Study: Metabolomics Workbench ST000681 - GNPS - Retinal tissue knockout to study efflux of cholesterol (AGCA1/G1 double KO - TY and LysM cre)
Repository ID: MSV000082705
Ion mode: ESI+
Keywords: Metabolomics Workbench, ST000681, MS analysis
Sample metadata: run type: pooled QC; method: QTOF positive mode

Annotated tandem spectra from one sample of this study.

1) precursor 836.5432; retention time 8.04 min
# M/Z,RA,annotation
361.2729,13.1,C23H37O3+
389.3044,19.3,C25H41O3+
392.2934,12.6,
417.3358,9.7,C27H45O3+
579.5383,12.0,C40H69NO+•
611.5406,6.9,C41H71O3+
651.5323,39.7,
667.6004,8.4,C45H79O3+ (loss of CNO7P)
684.2066,13.4,
703.5933,29.7,
721.5040,22.1,
752.5575,31.8,C43H79NO7P+ (loss of C3O3)
808.6194,100.0,
836.5502,63.6,C46H79NO10P+ precursor
Annotation?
Fragments are those of a phosphatidylserine. Mass fits PS 40:6, C46H78NO10P, as [M+H]+.

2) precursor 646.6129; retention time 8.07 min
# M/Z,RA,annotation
262.2525,41.7,C18H32N+
264.2686,6.2,C18H34N+
280.2622,6.8,C18H34NO+
301.1418,14.1,
540.5350,10.7,C34H70NO3+ (loss of C8H10)
602.5892,17.9,C40H76NO2+ (loss of C2H4O)
610.5923,8.5,C42H76NO+ (loss of 2 H2O)
628.6030,100.0,C42H78NO2+ (loss of H2O)
646.6107,34.2,C42H80NO3+ precursor
Identity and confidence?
Composition C42H80NO3+; not identified further. Likely class: Sphingolipids. Estimated probability 0.99.

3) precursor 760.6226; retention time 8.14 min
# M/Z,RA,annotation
184.0717,78.7,C9H12O4+•
535.5309,6.4,
553.4565,100.0,C30H66O6P+
619.6000,76.2,C41H79O3+ (loss of C2H8NO4P)
Annotation?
Composition C43H87NO7P+; not identified further. Likely class: Glycerophospholipids. Estimated probability 0.99.

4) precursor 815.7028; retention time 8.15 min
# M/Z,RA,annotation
184.0721,26.2,C5H15NO4P+
553.4583,1.1,
619.5984,2.7,C41H79O3+ (loss of C6H17N2O3P)
760.5905,11.7,
797.6876,1.2,C47H94N2O5P+ (loss of H2O)
815.6974,100.0,C47H96N2O6P+ precursor
Identity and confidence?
Fragments are those of a sphingomyelin. Mass fits SM 42:1;O2, C47H95N2O6P, as [M+H]+.

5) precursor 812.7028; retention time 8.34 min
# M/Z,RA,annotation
264.2686,20.6,C18H34N+
614.6239,12.2,C42H80NO+ (loss of C6H14O7)
627.5338,26.9,
632.6338,43.4,C42H82NO2+ (loss of C6H12O6)
650.6470,6.3,C42H84NO3+ (loss of C6H10O5)
794.6880,100.0,C48H92NO7+ (loss of H2O)
812.6949,63.4,C48H94NO8+ precursor
Best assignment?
Ion C48H94NO8+, likely [M+H]+ of C48H93NO8; structure open. Estimated probability 0.99.

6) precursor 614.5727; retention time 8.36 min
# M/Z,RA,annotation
313.2741,24.2,C19H37O3+
327.2896,4.4,C20H39O3+
341.3052,24.5,C21H41O3+
579.5351,100.0,C37H71O4+ (loss of H2O + NH3)
614.5733,19.7,C37H76NO5+ precursor
Annotation?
[M+NH4]+ of DG 16:0_18:0, C37H72O5 (rule-based lipid annotation). Branching and the place of the chain on the backbone are not determined.

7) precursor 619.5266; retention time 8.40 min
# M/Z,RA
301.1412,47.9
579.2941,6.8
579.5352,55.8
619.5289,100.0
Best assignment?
Best ion formula, uncertain: C37H72NaO5+.

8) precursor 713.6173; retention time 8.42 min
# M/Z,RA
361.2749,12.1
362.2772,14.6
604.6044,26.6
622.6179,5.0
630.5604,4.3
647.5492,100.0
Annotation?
Unassigned.
